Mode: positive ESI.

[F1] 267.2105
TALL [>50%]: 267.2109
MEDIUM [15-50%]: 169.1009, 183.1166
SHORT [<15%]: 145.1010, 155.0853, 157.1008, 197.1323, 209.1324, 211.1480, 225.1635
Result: Ion formula C20H27+; adduct and structure open. Eluted at 829 s.
Assigned peaks: m/z 155.0853 C12H11+ loss of C8H16 | m/z 209.1324 C16H17+ loss of C4H10 | m/z 225.1635 C17H21+ loss of C3H6 | m/z 267.2109 precursor

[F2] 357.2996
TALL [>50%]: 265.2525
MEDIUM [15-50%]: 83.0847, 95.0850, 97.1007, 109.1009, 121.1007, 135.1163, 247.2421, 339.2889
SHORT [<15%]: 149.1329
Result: C21H40O4, seen as [M+H]+: MG 18:1. Class: monoacylglycerol. Eluted at 830 s.
Assigned peaks: m/z 83.0847 C6H11+ | m/z 95.0850 C7H11+ | m/z 97.1007 C7H13+ | m/z 109.1009 C8H13+ | m/z 149.1329 C11H17+ | m/z 247.2421 C18H31+ loss of C3H10O4 | m/z 265.2525 C18H33O+ loss of C3H8O3 | m/z 339.2889 C21H39O3+ loss of H2O

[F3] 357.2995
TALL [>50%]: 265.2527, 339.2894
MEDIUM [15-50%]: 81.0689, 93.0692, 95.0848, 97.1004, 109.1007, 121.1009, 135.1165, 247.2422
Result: [M+H]+ of MG 18:1, C21H40O4; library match, given at the level the spectrum supports. Compound class: monoacylglycerol. Eluted at 831 s.
Assigned peaks: m/z 81.0689 C6H9+ | m/z 93.0692 C7H9+ | m/z 95.0848 C7H11+ | m/z 97.1004 C7H13+ | m/z 109.1007 C8H13+ | m/z 247.2422 C18H31+ loss of C3H10O4 | m/z 265.2527 C18H33O+ loss of C3H8O3 | m/z 339.2894 C21H39O3+ loss of H2O

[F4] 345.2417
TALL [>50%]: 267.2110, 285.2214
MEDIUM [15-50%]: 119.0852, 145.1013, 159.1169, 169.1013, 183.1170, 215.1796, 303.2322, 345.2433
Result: Level 3: related to the [M+H-H2O]+ ion of a known compound, COC(=O)C1(C)CCCC2(C)C3CCC4CC3(CCC12)CC4C(=O)O, with +CH2 (+14.0157 Da). (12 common, 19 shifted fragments) Ion formula C22H33O3+. The formula is firmer than the structure. Eluted at 836 s.
Assigned peaks: m/z 119.0852 C9H11+ | m/z 267.2110 C20H27+ loss of C2H6O3 | m/z 285.2214 C20H29O+ loss of C2H4O2 | m/z 345.2433 precursor

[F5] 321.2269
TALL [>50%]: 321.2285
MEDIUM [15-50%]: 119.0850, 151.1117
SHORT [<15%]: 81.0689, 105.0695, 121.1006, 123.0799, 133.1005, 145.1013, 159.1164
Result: Unassigned. Eluted at 837 s.

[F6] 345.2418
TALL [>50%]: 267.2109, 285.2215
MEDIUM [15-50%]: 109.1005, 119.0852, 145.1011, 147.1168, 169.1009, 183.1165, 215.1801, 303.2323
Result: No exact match. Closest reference: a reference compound, COC(=O)C1(C)CCCC2(C)C3CCC4CC3(CCC12)CC4C(=O)O ([M+H-H2O]+ 331.2268), shifted by +14.0157 (+CH2). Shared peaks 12, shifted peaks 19. Ion formula C22H33O3+. The link is tentative. Eluted at 838 s.
Assigned peaks: m/z 109.1005 C8H13+ | m/z 119.0852 C9H11+ | m/z 267.2109 C20H27+ loss of C2H6O3 | m/z 285.2215 C20H29O+ loss of C2H4O2

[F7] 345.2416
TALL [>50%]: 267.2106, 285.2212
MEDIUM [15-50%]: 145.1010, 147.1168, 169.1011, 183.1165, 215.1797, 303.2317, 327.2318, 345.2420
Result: Ion formula C22H33O3+; adduct and structure open. Eluted at 839 s.
Assigned peaks: m/z 215.1797 C16H23+ loss of C6H10O3 | m/z 267.2106 C20H27+ loss of C2H6O3 | m/z 285.2212 C20H29O+ loss of C2H4O2 | m/z 303.2317 C20H31O2+ loss of C2H2O | m/z 327.2318 C22H31O2+ loss of H2O | m/z 345.2420 precursor

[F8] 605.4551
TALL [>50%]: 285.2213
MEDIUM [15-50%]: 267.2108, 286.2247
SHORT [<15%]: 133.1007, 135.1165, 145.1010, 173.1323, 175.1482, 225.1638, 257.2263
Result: Ion formula C40H61O4+; adduct and structure open. Eluted at 840 s.
Assigned peaks: m/z 175.1482 C13H19+ | m/z 225.1638 C17H21+ | m/z 257.2263 C19H29+ | m/z 267.2108 C20H27+ | m/z 285.2213 C20H29O+

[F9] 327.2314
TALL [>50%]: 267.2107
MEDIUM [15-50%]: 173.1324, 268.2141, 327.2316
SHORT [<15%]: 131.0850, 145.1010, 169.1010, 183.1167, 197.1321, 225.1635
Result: Ion formula C22H31O2+; adduct and structure open. Eluted at 841 s.
Assigned peaks: m/z 225.1635 C17H21+ loss of C5H10O2 | m/z 267.2107 C20H27+ loss of C2H4O2 | m/z 327.2316 precursor

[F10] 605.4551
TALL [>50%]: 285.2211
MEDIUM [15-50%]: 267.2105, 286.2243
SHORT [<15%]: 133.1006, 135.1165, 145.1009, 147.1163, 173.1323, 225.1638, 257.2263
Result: Ion formula C40H61O4+; adduct and structure open. Eluted at 841 s.
Assigned peaks: m/z 225.1638 C17H21+ | m/z 257.2263 C19H29+ | m/z 267.2105 C20H27+ | m/z 285.2211 C20H29O+

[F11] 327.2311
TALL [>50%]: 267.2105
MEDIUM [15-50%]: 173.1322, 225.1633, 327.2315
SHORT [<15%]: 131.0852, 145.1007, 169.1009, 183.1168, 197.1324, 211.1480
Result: Ion formula C22H31O2+; adduct and structure open. Co-elutes with F7, which gives this ion as a fragment: possibly formed in the source. Eluted at 842 s.
Assigned peaks: m/z 225.1633 C17H21+ loss of C5H10O2 | m/z 267.2105 C20H27+ loss of C2H4O2 | m/z 327.2315 precursor

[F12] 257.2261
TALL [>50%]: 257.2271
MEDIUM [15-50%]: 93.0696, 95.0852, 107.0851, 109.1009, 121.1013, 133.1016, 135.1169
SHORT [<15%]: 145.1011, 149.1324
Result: Ion formula C19H29+; adduct and structure open. Eluted at 844 s.
Assigned peaks: m/z 93.0696 C7H9+ loss of C12H20 | m/z 95.0852 C7H11+ loss of C12H18 | m/z 107.0851 C8H11+ loss of C11H18 | m/z 109.1009 C8H13+ loss of C11H16 | m/z 149.1324 C11H17+ loss of C8H12 | m/z 257.2271 precursor

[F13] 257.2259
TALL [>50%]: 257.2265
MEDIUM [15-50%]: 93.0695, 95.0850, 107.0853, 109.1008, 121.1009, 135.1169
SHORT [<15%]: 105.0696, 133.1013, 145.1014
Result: Ion formula C19H29+; adduct and structure open. Eluted at 845 s.
Assigned peaks: m/z 93.0695 C7H9+ loss of C12H20 | m/z 95.0850 C7H11+ loss of C12H18 | m/z 105.0696 C8H9+ loss of C11H20 | m/z 107.0853 C8H11+ loss of C11H18 | m/z 109.1008 C8H13+ loss of C11H16 | m/z 257.2265 precursor

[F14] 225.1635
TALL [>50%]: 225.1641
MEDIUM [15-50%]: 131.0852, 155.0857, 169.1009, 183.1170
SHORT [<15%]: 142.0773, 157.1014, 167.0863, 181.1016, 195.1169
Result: Ion formula C17H21+; adduct and structure open. Co-elutes with F11, which gives this ion as a fragment: possibly formed in the source. Eluted at 846 s.
Assigned peaks: m/z 142.0773 C11H10+• | m/z 155.0857 C12H11+ loss of C5H10 | m/z 181.1016 C14H13+ loss of C3H8 | m/z 195.1169 C15H15+ loss of C2H6 | m/z 225.1641 precursor

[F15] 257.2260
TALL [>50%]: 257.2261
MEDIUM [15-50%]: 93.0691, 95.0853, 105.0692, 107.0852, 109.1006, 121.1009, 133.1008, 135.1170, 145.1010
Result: Ion formula C19H29+; adduct and structure open. Eluted at 847 s.
Assigned peaks: m/z 93.0691 C7H9+ loss of C12H20 | m/z 95.0853 C7H11+ loss of C12H18 | m/z 105.0692 C8H9+ loss of C11H20 | m/z 107.0852 C8H11+ loss of C11H18 | m/z 109.1006 C8H13+ loss of C11H16 | m/z 257.2261 precursor

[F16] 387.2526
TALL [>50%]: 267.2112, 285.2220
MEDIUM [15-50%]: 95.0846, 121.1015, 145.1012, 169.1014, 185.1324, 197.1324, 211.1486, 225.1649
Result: Ion formula C24H35O4+; adduct and structure open. Eluted at 849 s.
Assigned peaks: m/z 95.0846 C7H11+ | m/z 267.2112 C20H27+ loss of C4H8O4

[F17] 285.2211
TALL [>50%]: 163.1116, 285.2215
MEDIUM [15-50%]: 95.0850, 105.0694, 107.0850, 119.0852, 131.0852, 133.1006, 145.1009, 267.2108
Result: Ion formula C20H29O+; adduct and structure open. Eluted at 855 s.
Assigned peaks: m/z 95.0850 C7H11+ loss of C13H18O | m/z 105.0694 C8H9+ loss of C12H20O | m/z 107.0850 C8H11+ loss of C12H18O | m/z 119.0852 C9H11+ loss of C11H18O | m/z 163.1116 C11H15O+ loss of C9H14 | m/z 267.2108 C20H27+ loss of H2O | m/z 285.2215 precursor

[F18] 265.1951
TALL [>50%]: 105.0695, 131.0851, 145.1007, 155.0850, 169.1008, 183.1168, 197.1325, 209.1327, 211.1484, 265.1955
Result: Ion formula C20H25+; adduct and structure open. Eluted at 856 s.
Assigned peaks: m/z 105.0695 C8H9+ loss of C12H16 | m/z 155.0850 C12H11+ loss of C8H14 | m/z 209.1327 C16H17+ loss of C4H8 | m/z 265.1955 precursor

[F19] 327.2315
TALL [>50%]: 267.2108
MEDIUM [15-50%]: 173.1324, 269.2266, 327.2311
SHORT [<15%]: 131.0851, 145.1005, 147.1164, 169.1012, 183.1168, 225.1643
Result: Ion formula C22H31O2+; adduct and structure open. Eluted at 857 s.
Assigned peaks: m/z 267.2108 C20H27+ loss of C2H4O2 | m/z 269.2266 C20H29+ loss of C2H2O2 | m/z 327.2311 precursor

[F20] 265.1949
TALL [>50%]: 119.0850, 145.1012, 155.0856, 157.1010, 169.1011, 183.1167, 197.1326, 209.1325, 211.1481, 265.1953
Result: Ion formula C20H25+; adduct and structure open. Eluted at 857 s.
Assigned peaks: m/z 119.0850 C9H11+ loss of C11H14 | m/z 155.0856 C12H11+ loss of C8H14 | m/z 209.1325 C16H17+ loss of C4H8 | m/z 265.1953 precursor

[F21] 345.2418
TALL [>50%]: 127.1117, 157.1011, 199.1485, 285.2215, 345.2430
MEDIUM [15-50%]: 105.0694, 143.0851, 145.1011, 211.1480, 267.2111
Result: Ion formula C22H33O3+; adduct and structure open. Eluted at 858 s.
Assigned peaks: m/z 105.0694 C8H9+ | m/z 127.1117 C8H15O+ | m/z 143.0851 C11H11+ | m/z 199.1485 C15H19+ loss of C7H14O3 | m/z 267.2111 C20H27+ loss of C2H6O3 | m/z 285.2215 C20H29O+ loss of C2H4O2 | m/z 345.2430 precursor

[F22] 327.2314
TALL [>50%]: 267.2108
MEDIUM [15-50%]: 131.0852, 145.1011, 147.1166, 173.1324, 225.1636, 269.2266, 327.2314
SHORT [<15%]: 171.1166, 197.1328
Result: Ion formula C22H31O2+; adduct and structure open. Eluted at 858 s.
Assigned peaks: m/z 225.1636 C17H21+ loss of C5H10O2 | m/z 267.2108 C20H27+ loss of C2H4O2 | m/z 269.2266 C20H29+ loss of C2H2O2 | m/z 327.2314 precursor

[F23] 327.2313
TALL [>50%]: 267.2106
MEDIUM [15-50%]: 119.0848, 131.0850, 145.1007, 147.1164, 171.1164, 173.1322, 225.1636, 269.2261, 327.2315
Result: Ion formula C22H31O2+; adduct and structure open. Eluted at 859 s.
Assigned peaks: m/z 119.0848 C9H11+ | m/z 225.1636 C17H21+ loss of C5H10O2 | m/z 267.2106 C20H27+ loss of C2H4O2 | m/z 269.2261 C20H29+ loss of C2H2O2 | m/z 327.2315 precursor

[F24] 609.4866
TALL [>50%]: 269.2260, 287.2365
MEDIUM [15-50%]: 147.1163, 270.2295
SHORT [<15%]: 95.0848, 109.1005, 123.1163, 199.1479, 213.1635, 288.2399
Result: Ion formula C40H65O4+; adduct and structure open. Eluted at 865 s.
Assigned peaks: m/z 95.0848 C7H11+ | m/z 109.1005 C8H13+ | m/z 123.1163 C9H15+ | m/z 199.1479 C15H19+ | m/z 213.1635 C16H21+ | m/z 269.2260 C20H29+ | m/z 287.2365 C20H31O+

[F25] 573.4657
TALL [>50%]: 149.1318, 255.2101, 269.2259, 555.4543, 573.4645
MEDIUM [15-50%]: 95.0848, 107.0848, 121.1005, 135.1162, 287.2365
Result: Tentative composition C40H61O2+. Eluted at 866 s.
Assigned peaks: m/z 95.0848 C7H11+ | m/z 107.0848 C8H11+ | m/z 149.1318 C11H17+ | m/z 255.2101 C19H27+ | m/z 269.2259 C20H29+ | m/z 287.2365 C20H31O+ | m/z 555.4543 C40H59O+ loss of H2O | m/z 573.4645 precursor

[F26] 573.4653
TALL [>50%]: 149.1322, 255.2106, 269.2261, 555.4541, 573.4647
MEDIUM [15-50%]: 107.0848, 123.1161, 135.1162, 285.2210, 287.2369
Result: Tentative composition C40H61O2+. Eluted at 867 s.
Assigned peaks: m/z 107.0848 C8H11+ | m/z 123.1161 C9H15+ | m/z 149.1322 C11H17+ | m/z 255.2106 C19H27+ | m/z 269.2261 C20H29+ | m/z 285.2210 C20H29O+ | m/z 287.2369 C20H31O+ | m/z 555.4541 C40H59O+ loss of H2O | m/z 573.4647 precursor

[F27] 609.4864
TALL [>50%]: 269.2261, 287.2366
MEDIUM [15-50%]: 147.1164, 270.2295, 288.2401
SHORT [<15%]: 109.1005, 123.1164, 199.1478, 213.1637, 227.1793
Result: Ion formula C40H65O4+; adduct and structure open. Eluted at 868 s.
Assigned peaks: m/z 109.1005 C8H13+ | m/z 123.1164 C9H15+ | m/z 199.1478 C15H19+ | m/z 213.1637 C16H21+ | m/z 227.1793 C17H23+ | m/z 269.2261 C20H29+ | m/z 287.2366 C20H31O+

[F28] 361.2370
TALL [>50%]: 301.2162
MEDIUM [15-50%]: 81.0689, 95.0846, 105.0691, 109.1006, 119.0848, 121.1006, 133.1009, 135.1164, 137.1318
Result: Ion formula C22H33O4+; adduct and structure open. Eluted at 868 s.
Assigned peaks: m/z 81.0689 C6H9+ | m/z 95.0846 C7H11+ | m/z 105.0691 C8H9+ | m/z 109.1006 C8H13+ | m/z 119.0848 C9H11+ | m/z 137.1318 C10H17+ | m/z 301.2162 C20H29O2+ loss of C2H4O2

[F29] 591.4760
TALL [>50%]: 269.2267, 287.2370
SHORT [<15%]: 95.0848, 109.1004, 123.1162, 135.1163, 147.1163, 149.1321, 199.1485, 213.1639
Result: Tentative composition C40H63O3+. Another ion of the same compound would help confirm this. Eluted at 872 s.
Assigned peaks: m/z 95.0848 C7H11+ | m/z 109.1004 C8H13+ | m/z 123.1162 C9H15+ | m/z 149.1321 C11H17+ | m/z 199.1485 C15H19+ | m/z 213.1639 C16H21+ | m/z 269.2267 C20H29+ | m/z 287.2370 C20H31O+

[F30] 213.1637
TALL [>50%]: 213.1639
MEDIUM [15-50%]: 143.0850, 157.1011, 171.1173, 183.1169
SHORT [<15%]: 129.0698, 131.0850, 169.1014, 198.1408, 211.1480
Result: Ion formula C16H21+; adduct and structure open. Eluted at 878 s.
Assigned peaks: m/z 129.0698 C10H9+ loss of C6H12 | m/z 143.0850 C11H11+ loss of C5H10 | m/z 213.1639 precursor

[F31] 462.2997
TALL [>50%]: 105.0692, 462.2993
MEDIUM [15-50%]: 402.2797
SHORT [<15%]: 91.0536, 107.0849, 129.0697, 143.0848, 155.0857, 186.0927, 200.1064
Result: Ion formula C30H40NO3+; adduct and structure open. Eluted at 878 s.
Assigned peaks: m/z 91.0536 C7H7+ | m/z 105.0692 C8H9+ | m/z 107.0849 C8H11+ | m/z 129.0697 C10H9+ | m/z 143.0848 C11H11+ | m/z 155.0857 C12H11+ | m/z 200.1064 C13H14NO+ | m/z 402.2797 C28H36NO+ loss of C2H4O2 | m/z 462.2993 precursor
Possible structures for C30H39NO3 [M+H]+ (probability): 6% C=C1CCC2CCC3=C(C(CC(C)=CC(OC(C)=O)C1)N(CCc1ccccc1)C3=O)C2(C)C (in silico) | 5% C=C1CCC2C(C)(COC(C)=O)CCCC2(C)C1C=CC1=CCN(CCc2ccccc2)C1=O (in silico) | 89% none of these

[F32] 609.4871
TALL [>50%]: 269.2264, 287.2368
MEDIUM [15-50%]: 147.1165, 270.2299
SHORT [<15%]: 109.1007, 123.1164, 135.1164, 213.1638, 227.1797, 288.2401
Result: Ion formula C40H65O4+; adduct and structure open. Eluted at 880 s.
Assigned peaks: m/z 109.1007 C8H13+ | m/z 123.1164 C9H15+ | m/z 213.1638 C16H21+ | m/z 227.1797 C17H23+ | m/z 269.2264 C20H29+ | m/z 287.2368 C20H31O+

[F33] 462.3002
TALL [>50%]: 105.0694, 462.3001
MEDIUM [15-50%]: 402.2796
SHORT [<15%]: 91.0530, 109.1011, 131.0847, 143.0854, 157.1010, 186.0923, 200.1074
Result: Ion formula C30H40NO3+; adduct and structure open. Eluted at 881 s.
Assigned peaks: m/z 91.0530 C7H7+ | m/z 105.0694 C8H9+ | m/z 109.1011 C8H13+ | m/z 143.0854 C11H11+ | m/z 402.2796 C28H36NO+ loss of C2H4O2 | m/z 462.3001 precursor
Possible structures for C30H39NO3 [M+H]+ (probability): 6% C=C1CCC2CCC3=C(C(CC(C)=CC(OC(C)=O)C1)N(CCc1ccccc1)C3=O)C2(C)C (in silico) | 5% C=C1CCC2C(C)(COC(C)=O)CCCC2(C)C1C=CC1=CCN(CCc2ccccc2)C1=O (in silico) | 89% none of these

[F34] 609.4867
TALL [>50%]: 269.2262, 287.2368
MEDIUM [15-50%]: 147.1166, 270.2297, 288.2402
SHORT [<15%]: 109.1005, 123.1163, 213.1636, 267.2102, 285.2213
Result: Ion formula C40H65O4+; adduct and structure open. Eluted at 882 s.
Assigned peaks: m/z 109.1005 C8H13+ | m/z 123.1163 C9H15+ | m/z 213.1636 C16H21+ | m/z 267.2102 C20H27+ | m/z 269.2262 C20H29+ | m/z 285.2213 C20H29O+ | m/z 287.2368 C20H31O+

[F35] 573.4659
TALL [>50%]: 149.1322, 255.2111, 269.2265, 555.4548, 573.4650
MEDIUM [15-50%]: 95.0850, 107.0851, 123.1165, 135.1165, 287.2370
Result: Tentative composition C40H61O2+. Eluted at 882 s.
Assigned peaks: m/z 95.0850 C7H11+ | m/z 107.0851 C8H11+ | m/z 123.1165 C9H15+ | m/z 149.1322 C11H17+ | m/z 255.2111 C19H27+ | m/z 269.2265 C20H29+ | m/z 287.2370 C20H31O+ | m/z 555.4548 C40H59O+ loss of H2O | m/z 573.4650 precursor

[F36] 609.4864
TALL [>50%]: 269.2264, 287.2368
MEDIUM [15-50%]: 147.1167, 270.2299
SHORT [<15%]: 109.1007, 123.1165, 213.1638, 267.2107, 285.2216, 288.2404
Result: Ion formula C40H65O4+; adduct and structure open. Eluted at 883 s.
Assigned peaks: m/z 109.1007 C8H13+ | m/z 123.1165 C9H15+ | m/z 213.1638 C16H21+ | m/z 267.2107 C20H27+ | m/z 269.2264 C20H29+ | m/z 285.2216 C20H29O+ | m/z 287.2368 C20H31O+

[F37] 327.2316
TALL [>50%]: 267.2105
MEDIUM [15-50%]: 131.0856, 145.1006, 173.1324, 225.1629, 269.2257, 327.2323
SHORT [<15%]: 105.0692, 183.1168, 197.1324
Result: Ion formula C22H31O2+; adduct and structure open. Eluted at 890 s.
Assigned peaks: m/z 105.0692 C8H9+ | m/z 225.1629 C17H21+ loss of C5H10O2 | m/z 267.2105 C20H27+ loss of C2H4O2 | m/z 269.2257 C20H29+ loss of C2H2O2 | m/z 327.2323 precursor

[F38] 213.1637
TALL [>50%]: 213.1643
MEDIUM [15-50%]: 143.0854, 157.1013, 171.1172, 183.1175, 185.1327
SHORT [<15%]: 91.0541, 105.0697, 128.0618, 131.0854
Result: Ion formula C16H21+; adduct and structure open. Eluted at 894 s.
Assigned peaks: m/z 91.0541 C7H7+ loss of C9H14 | m/z 105.0697 C8H9+ loss of C8H12 | m/z 128.0618 C10H8+• | m/z 143.0854 C11H11+ loss of C5H10 | m/z 213.1643 precursor

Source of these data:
Source: Dictyota pulchella
Acquired on: impact II
Preparation in this study: Organic extracts (MeOH; BuOH and EtOAc fractions of Dichothrix) analyzed by LC-MS/MS on a Bruker impact II.
Data set: Sea Urchin Feeding studies
